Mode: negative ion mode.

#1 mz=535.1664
535.1657:1.000 (C22H31O15- (precursor))
181.0505:0.676 (C9H9O4-)
137.0607:0.252 (C8H9O2-)
59.0137:0.148 (C2H3O2-)
85.0294:0.138 (C4H5O2-)
97.0294:0.083 (C5H5O2-)
373.1137:0.081 (C16H21O10-)
129.0194:0.079 (C5H5O4-)
121.0295:0.075 (C7H5O2-)
71.0137:0.065 (C3H3O2-)
69.0344:0.063 (C4H5O-)
135.0450:0.053 (C8H7O2-)
109.0295:0.049 (C6H5O2-)
485.1301:0.049 (C21H25O13- (CH6O2 lost))
141.0194:0.047 (C6H5O4-)
87.0086:0.045 (C3H3O3-)
323.0776:0.040 (C15H15O8-)
99.0088:0.038 (C4H3O3-)
Composition C22H31O15-; not identified further. (p = 0.99). Energy setting: 27.5.

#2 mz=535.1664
535.1658:1.000 (C22H31O15- (precursor))
181.0507:0.681 (C9H9O4-)
137.0608:0.273 (C8H9O2-)
59.0138:0.132 (C2H3O2-)
85.0295:0.126 (C4H5O2-)
97.0294:0.085 (C5H5O2-)
373.1135:0.082
121.0295:0.073 (C7H5O2-)
71.0138:0.069 (C3H3O2-)
135.0452:0.065 (C8H7O2-)
87.0086:0.063 (C3H3O3-)
129.0194:0.063 (C5H5O4-)
109.0293:0.059 (C6H5O2-)
69.0346:0.057 (C4H5O-)
141.0195:0.049 (C6H5O4-)
485.1306:0.048 (C21H25O13- (CH6O2 lost))
343.1041:0.045 (C15H19O9-)
191.0559:0.041 (C7H11O6-)
Composition C22H31O15-; not identified further. (p = 0.99). Energy setting: 27.5.

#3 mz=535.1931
503.1667:1.000 (C24H27N2O10- (CH4O lost))
132.0454:0.353 (C8H6NO-)
59.0137:0.304 (C2H3O2-)
134.0611:0.257 (C8H8NO-)
71.0138:0.194 (C3H3O2-)
279.1136:0.176 (C17H15N2O2-)
459.1774:0.160 (C23H27N2O8- (C2H4O3 lost))
89.0244:0.150 (C3H5O3-)
101.0243:0.101 (C4H5O3-)
323.1034:0.100 (C18H15N2O4-)
113.0244:0.089 (C5H5O3-)
504.1694:0.085
176.0353:0.084 (C9H6NO3-)
517.1816:0.079
85.0294:0.072 (C4H5O2-)
190.0509:0.061 (C10H8NO3-)
251.1186:0.049 (C16H15N2O-)
435.1775:0.046 (C21H27N2O8-)
Ion C25H31N2O11-, likely [M-H]- of C25H32N2O11; structure open. (p = 0.91). Energy setting: 27.5.

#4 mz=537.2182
537.2184:1.000 (C23H37O14- (precursor))
59.0138:0.332 (C2H3O2-)
71.0138:0.222 (C3H3O2-)
85.0294:0.214 (C4H5O2-)
89.0244:0.195 (C3H5O3-)
345.1549:0.136
101.0244:0.107 (C4H5O3-)
129.0194:0.091 (C5H5O4-)
113.0244:0.085 (C5H5O3-)
505.1724:0.072
119.0350:0.071 (C4H7O4-)
150.0323:0.071
191.0562:0.066 (C7H11O6-)
97.0294:0.063 (C5H5O2-)
87.0088:0.061 (C3H3O3-)
165.0557:0.058
72.9930:0.054 (C2HO3-)
57.0344:0.050 (C3H5O-)
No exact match. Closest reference: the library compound, CC12CCC(C(OC3OC(COC4OCC(O)(CO)C4O)C(O)C(O)C3O)C1)C(C)(C)O2 ([M+HCOO]- 509.2240), shifted by +27.9949 (+CO). Likely C22H36O12, observed as [M+HCOO]-. The scaffold is a hypothesis. Energy setting: 27.5.

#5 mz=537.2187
537.2189:1.000 (C23H37O14- (precursor))
59.0137:0.230 (C2H3O2-)
85.0295:0.198 (C4H5O2-)
71.0138:0.191 (C3H3O2-)
121.1023:0.180 (C9H13-)
89.0244:0.139 (C3H5O3-)
101.0244:0.089 (C4H5O3-)
129.0194:0.083 (C5H5O4-)
345.1556:0.079 (C16H25O8-)
113.0245:0.065 (C5H5O3-)
97.0295:0.062 (C5H5O2-)
119.0350:0.057 (C4H7O4-)
191.0560:0.057 (C7H11O6-)
87.0088:0.055 (C3H3O3-)
72.9931:0.054 (C2HO3-)
57.0345:0.048 (C3H5O-)
135.0452:0.048 (C8H7O2-)
99.0088:0.040 (C4H3O3-)
Composition C23H37O14-; not identified further. (p = 1.00). Energy setting: 27.5.

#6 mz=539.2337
539.2343:1.000 (C23H39O14- (precursor))
347.1708:0.298 (C16H27O8-)
59.0137:0.206 (C2H3O2-)
71.0138:0.205 (C3H3O2-)
85.0294:0.186 (C4H5O2-)
87.0086:0.155 (C3H3O3-)
101.0244:0.094 (C4H5O3-)
89.0244:0.093 (C3H5O3-)
129.0193:0.084 (C5H5O4-)
342.1342:0.084
185.1183:0.074 (C10H17O3-)
97.0295:0.066 (C5H5O2-)
191.0561:0.064 (C7H11O6-)
167.1076:0.055 (C10H15O2-)
99.0087:0.053 (C4H3O3-)
113.0246:0.052 (C5H5O3-)
72.9930:0.051 (C2HO3-)
96.9600:0.048
Composition C23H39O14-; not identified further. (p = 0.99). Energy setting: 27.5.

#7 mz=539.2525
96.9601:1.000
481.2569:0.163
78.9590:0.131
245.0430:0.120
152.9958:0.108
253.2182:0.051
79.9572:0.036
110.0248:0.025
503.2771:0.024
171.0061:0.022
No annotation. Energy setting: 27.5.

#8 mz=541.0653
96.9600:1.000 (HO4S-)
241.0020:0.918 (C6H9O8S-)
541.0653:0.209 (C22H21O14S- (precursor))
299.0558:0.185 (C16H11O6-)
284.0324:0.116 (C15H8O6-•)
153.0193:0.109 (C7H5O4-)
138.9707:0.097 (C2H3O5S-)
79.9574:0.046
80.9652:0.039
379.0129:0.036
71.0136:0.027
222.9913:0.021
461.1080:0.020
Ion C22H21O14S-, likely [M-H]- of C22H22O14S; structure open. (p = 0.99). Energy setting: 27.5.

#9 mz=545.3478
59.0137:1.000 (C2H3O2-)
485.3269:0.113 (C30H45O5- (C2H4O2 lost))
Composition C32H49O7-; not identified further. (p = 0.99). Energy setting: 27.5.

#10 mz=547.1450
385.1136:1.000 (C17H21O10-)
134.0373:0.377 (C8H6O2-•)
209.0664:0.365 (C7H13O7-)
193.0504:0.350 (C10H9O4-)
85.0294:0.189 (C4H5O2-)
96.9600:0.178
129.0193:0.145 (C5H5O4-)
149.0608:0.091 (C9H9O2-)
135.0455:0.073 (C8H7O2-)
191.0558:0.073 (C7H11O6-)
59.0137:0.068 (C2H3O2-)
71.0138:0.067 (C3H3O2-)
79.9573:0.062
87.0086:0.059 (C3H3O3-)
57.0345:0.056 (C3H5O-)
97.0296:0.052 (C5H5O2-)
161.0242:0.048 (C9H5O3-)
386.1165:0.048
Ion C26H27O13-, likely [M-H]- of C26H28O13; structure open. (p = 0.99). Energy setting: 27.5.

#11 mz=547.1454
209.0664:1.000 (C7H13O7-)
193.0504:0.879 (C10H9O4-)
134.0373:0.740 (C8H6O2-•)
371.0978:0.631
135.0452:0.618 (C8H7O2-)
353.0874:0.569 (C16H17O9-)
385.1137:0.502 (C17H21O10-)
161.0244:0.440 (C9H5O3-)
85.0295:0.288 (C4H5O2-)
179.0349:0.278 (C9H7O4-)
129.0194:0.240 (C5H5O4-)
133.0295:0.141 (C8H5O2-)
87.0087:0.125 (C3H3O3-)
191.0558:0.118 (C7H11O6-)
59.0137:0.084 (C2H3O2-)
547.1398:0.083
57.0344:0.080 (C3H5O-)
71.0138:0.075 (C3H3O2-)
Ion C26H27O13-, likely [M-H]- of C26H28O13; structure open. (p = 0.98). Energy setting: 27.5.

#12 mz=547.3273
59.0137:1.000 (C2H3O2-)
Composition C31H47O8-; not identified further. (p = 0.91). Energy setting: 27.5.

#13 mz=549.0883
300.0272:1.000 (C15H8O7-•)
505.0981:0.696 (C23H21O13- (CO2 lost))
271.0245:0.569
301.0345:0.297
255.0296:0.283
243.0289:0.111
151.0037:0.081
96.9600:0.079
463.0870:0.061
506.1017:0.059
311.1039:0.051
369.1082:0.047
256.9969:0.044
387.1116:0.040
59.0139:0.036
272.0291:0.033
178.9981:0.029
227.0351:0.026
Ion C24H21O15-, likely [M-H]- of C24H22O15; structure open. Class: Flavonoids. (p = 0.98). Energy setting: 27.5.
Candidates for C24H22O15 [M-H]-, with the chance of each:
- Quercetin 3-O-malonylglucoside, O=C(O)CC(=O)OCC1OC(Oc2c(-c3ccc(O)c(O)c3)oc3cc(O)cc(O)c3c2=O)C(O)C(O)C1O, p=30%
- O=C(O)CC(=O)OC1C(Oc2c(-c3ccc(O)c(O)c3)oc3cc(O)cc(O)c3c2=O)OC(CO)C(O)C1O, p=8%
- O=C(O)CC(=O)OC1C(O)C(CO)OC(Oc2c(-c3ccc(O)c(O)c3)oc3cc(O)cc(O)c3c2=O)C1O, p=6%
- other, p=56%

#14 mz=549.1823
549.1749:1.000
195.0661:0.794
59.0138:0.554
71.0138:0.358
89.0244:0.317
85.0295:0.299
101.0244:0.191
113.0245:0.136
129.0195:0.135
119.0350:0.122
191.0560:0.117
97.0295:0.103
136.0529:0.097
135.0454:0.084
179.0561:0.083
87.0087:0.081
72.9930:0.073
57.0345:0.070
Not annotated. Energy setting: 27.5.

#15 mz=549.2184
549.2179:1.000 (C24H37O14- (precursor))
59.0137:0.375 (C2H3O2-)
113.0244:0.291 (C5H5O3-)
71.0138:0.234 (C3H3O2-)
85.0295:0.170 (C4H5O2-)
89.0244:0.147 (C3H5O3-)
101.0243:0.123 (C4H5O3-)
489.1961:0.071
96.9600:0.061
95.0137:0.050 (C5H3O2-)
119.0348:0.042 (C4H7O4-)
209.0668:0.037 (C7H13O7-)
73.0293:0.030 (C3H5O2-)
161.0457:0.030 (C6H9O5-)
163.1124:0.029 (C11H15O-)
207.1021:0.026
87.0085:0.025 (C3H3O3-)
57.0344:0.020 (C3H5O-)
Composition C24H37O14-; not identified further. Class: Fatty Acyls. (p = 1.00). Energy setting: 27.5.

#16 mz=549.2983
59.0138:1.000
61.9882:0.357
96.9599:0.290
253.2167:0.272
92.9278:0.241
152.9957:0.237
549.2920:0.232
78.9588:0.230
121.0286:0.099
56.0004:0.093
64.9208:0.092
Unassigned. Energy setting: 27.5.

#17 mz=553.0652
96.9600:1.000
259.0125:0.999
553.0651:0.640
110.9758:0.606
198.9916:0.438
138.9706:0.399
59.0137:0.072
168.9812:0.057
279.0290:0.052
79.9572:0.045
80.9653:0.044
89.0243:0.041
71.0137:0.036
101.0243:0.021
No annotation. Energy setting: 27.5.

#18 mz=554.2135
152.0717:1.000 (C8H10NO2-)
522.1876:0.982 (C27H28N3O8- (CH4O lost))
446.1717:0.839 (C25H24N3O5-)
281.0929:0.811 (C16H13N2O3-)
122.0612:0.592 (C7H8NO-)
293.0930:0.470 (C17H13N2O3-)
490.1615:0.420 (C26H24N3O7- (C2H8O2 lost))
478.1978:0.278 (C26H28N3O6- (C2H4O3 lost))
96.9601:0.201
266.0692:0.159
237.1031:0.120 (C15H13N2O-)
107.0376:0.119 (C6H5NO-•)
313.1194:0.102 (C17H17N2O4-)
265.0613:0.096
253.0982:0.092 (C15H13N2O2-)
523.1901:0.083
61.9882:0.070
280.0842:0.064 (C13H14NO6-)
Ion C28H32N3O9-, likely [M-H]- of C28H33N3O9; structure open. (p = 0.93). Energy setting: 27.5.

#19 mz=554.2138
152.0715:1.000 (C8H10NO2-)
522.1877:0.736 (C27H28N3O8- (CH4O lost))
478.1978:0.586 (C26H28N3O6- (C2H4O3 lost))
281.0928:0.563 (C16H13N2O3-)
122.0611:0.510 (C7H8NO-)
446.1716:0.356 (C25H24N3O5-)
293.0931:0.276 (C17H13N2O3-)
96.9600:0.257
554.2156:0.246 (C28H32N3O9- (precursor))
237.1029:0.204 (C15H13N2O-)
510.2240:0.175 (C27H32N3O7- (CO2 lost))
490.1618:0.155 (C26H24N3O7- (C2H8O2 lost))
266.0690:0.125
313.1188:0.091
253.0977:0.081
107.0375:0.080
61.9883:0.077
402.1827:0.070 (C24H24N3O3-)
Ion C28H32N3O9-, likely [M-H]- of C28H33N3O9; structure open. (p = 0.93). Energy setting: 27.5.

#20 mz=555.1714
555.1703:1.000 (C25H31O14- (precursor))
167.0348:0.608 (C8H7O4-)
165.0555:0.503 (C9H9O3-)
150.0321:0.466 (C8H6O3-•)
85.0294:0.362 (C4H5O2-)
191.0558:0.343 (C7H11O6-)
129.0193:0.284 (C5H5O4-)
152.0114:0.282 (C7H4O4-•)
195.0658:0.213 (C10H11O4-)
71.0137:0.211 (C3H3O2-)
149.0244:0.183 (C8H5O3-)
315.0862:0.180
108.0216:0.164 (C6H4O2-•)
363.1079:0.159
123.0452:0.156 (C7H7O2-)
97.0294:0.151 (C5H5O2-)
137.0243:0.146 (C7H5O3-)
99.0088:0.125 (C4H3O3-)
Composition C25H31O14-; not identified further. (p = 0.97). Energy setting: 27.5.

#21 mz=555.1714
555.1703:1.000 (C25H31O14- (precursor))
167.0348:0.608 (C8H7O4-)
165.0555:0.503 (C9H9O3-)
150.0321:0.466 (C8H6O3-•)
85.0294:0.362 (C4H5O2-)
191.0558:0.343 (C7H11O6-)
129.0193:0.284 (C5H5O4-)
152.0114:0.282 (C7H4O4-•)
195.0658:0.213 (C10H11O4-)
71.0137:0.211 (C3H3O2-)
149.0244:0.183 (C8H5O3-)
315.0862:0.180
108.0216:0.164 (C6H4O2-•)
363.1079:0.159
123.0452:0.156 (C7H7O2-)
97.0294:0.151 (C5H5O2-)
137.0243:0.146 (C7H5O3-)
99.0088:0.125 (C4H3O3-)
Composition C25H31O14-; not identified further. (p = 0.97). Energy setting: 27.5.

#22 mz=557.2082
557.2079:1.000 (C22H37O16- (precursor))
111.0815:0.491 (C7H11O-)
173.0817:0.436 (C8H13O4-)
85.0295:0.168 (C4H5O2-)
365.1441:0.154
97.0294:0.141 (C5H5O2-)
129.0194:0.116 (C5H5O4-)
539.1979:0.087 (C22H35O15- (H2O lost))
71.0138:0.083 (C3H3O2-)
69.0345:0.082 (C4H5O-)
57.0345:0.077 (C3H5O-)
191.0560:0.066 (C7H11O6-)
87.0087:0.064 (C3H3O3-)
83.0502:0.062 (C5H7O-)
72.9930:0.057 (C2HO3-)
99.0089:0.054 (C4H3O3-)
141.0194:0.053 (C6H5O4-)
365.1824:0.052 (C16H29O9-)
Ion C22H37O16-, likely [M-H]- of C22H38O16; structure open. (p = 0.99). Energy setting: 27.5.

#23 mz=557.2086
557.2081:1.000 (C22H37O16- (precursor))
111.0815:0.729 (C7H11O-)
173.0817:0.632 (C8H13O4-)
365.1445:0.444
85.0294:0.255 (C4H5O2-)
97.0294:0.141 (C5H5O2-)
129.0194:0.135 (C5H5O4-)
57.0345:0.116 (C3H5O-)
191.0560:0.105 (C7H11O6-)
209.0662:0.101 (C7H13O7-)
83.0502:0.100 (C5H7O-)
87.0088:0.092 (C3H3O3-)
71.0137:0.091 (C3H3O2-)
96.9601:0.091
69.0345:0.087 (C4H5O-)
141.0193:0.067 (C6H5O4-)
72.9931:0.063 (C2HO3-)
161.0243:0.052 (C9H5O3-)
Ion C22H37O16-, likely [M-H]- of C22H38O16; structure open. (p = 0.99). Energy setting: 27.5.

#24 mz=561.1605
385.1136:1.000 (C17H21O10-)
134.0373:0.944 (C8H6O2-•)
193.0503:0.799 (C10H9O4-)
209.0664:0.370 (C7H13O7-)
367.1027:0.263
85.0294:0.189 (C4H5O2-)
175.0398:0.151 (C10H7O3-)
129.0193:0.142 (C5H5O4-)
160.0166:0.121
149.0607:0.097 (C9H9O2-)
117.0344:0.085 (C8H5O-)
96.9600:0.084
71.0138:0.080 (C3H3O2-)
191.0559:0.078 (C7H11O6-)
87.0087:0.069 (C3H3O3-)
386.1173:0.062
97.0294:0.058 (C5H5O2-)
173.0452:0.055 (C7H9O5-)
Composition C27H29O13-; not identified further. (p = 0.95). Energy setting: 27.5.

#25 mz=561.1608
134.0373:1.000 (C8H6O2-•)
193.0504:0.762 (C10H9O4-)
385.1135:0.692 (C17H21O10-)
367.1030:0.481
175.0399:0.262 (C10H7O3-)
160.0165:0.252
209.0664:0.233 (C7H13O7-)
149.0607:0.190 (C9H9O2-)
85.0295:0.149 (C4H5O2-)
71.0138:0.136 (C3H3O2-)
59.0137:0.110 (C2H3O2-)
129.0193:0.101 (C5H5O4-)
117.0346:0.082 (C8H5O-)
87.0087:0.064 (C3H3O3-)
191.0559:0.061 (C7H11O6-)
132.0216:0.054
57.0344:0.051 (C3H5O-)
89.0244:0.046 (C3H5O3-)
Composition C27H29O13-; not identified further. (p = 0.95). Energy setting: 27.5.

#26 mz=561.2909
561.2910:1.000 (C27H45O12- (precursor))
59.0137:0.543 (C2H3O2-)
71.0138:0.467 (C3H3O2-)
89.0244:0.272 (C3H5O3-)
101.0244:0.270 (C4H5O3-)
85.0294:0.187 (C4H5O2-)
113.0245:0.166 (C5H5O3-)
399.2381:0.149
119.0350:0.126 (C4H7O4-)
73.0294:0.080 (C3H5O2-)
161.0456:0.065 (C6H9O5-)
83.0138:0.059 (C4H3O2-)
99.0088:0.043 (C4H3O3-)
129.0191:0.040 (C5H5O4-)
95.0139:0.037 (C5H3O2-)
55.0187:0.035 (C3H3O-)
179.0560:0.032 (C6H11O6-)
57.0344:0.031 (C3H5O-)
Ion C27H45O12-, likely [M-H]- of C27H46O12; structure open. (p = 0.95). Energy setting: 27.5.

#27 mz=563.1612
315.1082:1.000 (C14H19O8-)
135.0452:0.425 (C8H7O2-)
59.0138:0.365 (C2H3O2-)
89.0244:0.241 (C3H5O3-)
71.0138:0.167 (C3H3O2-)
101.0244:0.159 (C4H5O3-)
519.1710:0.146
119.0349:0.094 (C4H7O4-)
113.0244:0.086 (C5H5O3-)
316.1120:0.040
85.0296:0.027
357.1178:0.020
Ion C23H31O16-, likely [M-H]- of C23H32O16; structure open. (p = 0.96). Energy setting: 27.5.

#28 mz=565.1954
96.9600:1.000 (HO4S-)
521.2056:0.849 (C23H37O11S- (CO2 lost))
565.1949:0.628 (C24H37O13S- (precursor))
299.0077:0.293 (C8H11O10S-)
79.9573:0.292
59.0138:0.228 (C2H3O2-)
80.9651:0.205 (HO3S-)
256.9972:0.140 (C6H9O9S-)
111.0088:0.105 (C5H3O3-)
280.9969:0.103 (C8H9O9S-)
138.9707:0.099 (C2H3O5S-)
479.1944:0.092 (C24H31O10- (H6O3S lost))
238.9864:0.091 (C6H7O8S-)
283.0124:0.085
522.2096:0.066
71.0137:0.061 (C3H3O2-)
241.0023:0.058 (C6H9O8S-)
120.9602:0.056 (C2HO4S-)
Ion C24H37O13S-, likely [M-H]- of C24H38O13S; structure open. (p = 0.93). Energy setting: 27.5.

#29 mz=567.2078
150.0322:1.000 (C8H6O3-•)
165.0556:0.969 (C9H9O3-)
195.0661:0.695 (C10H11O4-)
357.1340:0.654 (C20H21O6-)
59.0138:0.383 (C2H3O2-)
149.0244:0.373 (C8H5O3-)
89.0244:0.345 (C3H5O3-)
71.0138:0.342 (C3H3O2-)
567.2083:0.228 (C27H35O13- (precursor))
101.0244:0.179 (C4H5O3-)
122.0373:0.125 (C7H6O2-•)
179.0560:0.124 (C6H11O6-)
119.0350:0.122 (C4H7O4-)
113.0245:0.121 (C5H5O3-)
164.0480:0.109 (C9H8O3-•)
161.0455:0.097 (C6H9O5-)
85.0295:0.091 (C4H5O2-)
180.0430:0.076
Ion C27H35O13-, likely [M-H]- of C27H36O13; structure open. (p = 1.00). Energy setting: 27.5.

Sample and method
Species named by the depositors: Bassia scoparia
Instrument: Q Exactive
Dataset: Reference metabolome of Bassia scoparia, several tissues, redundant spectra removed
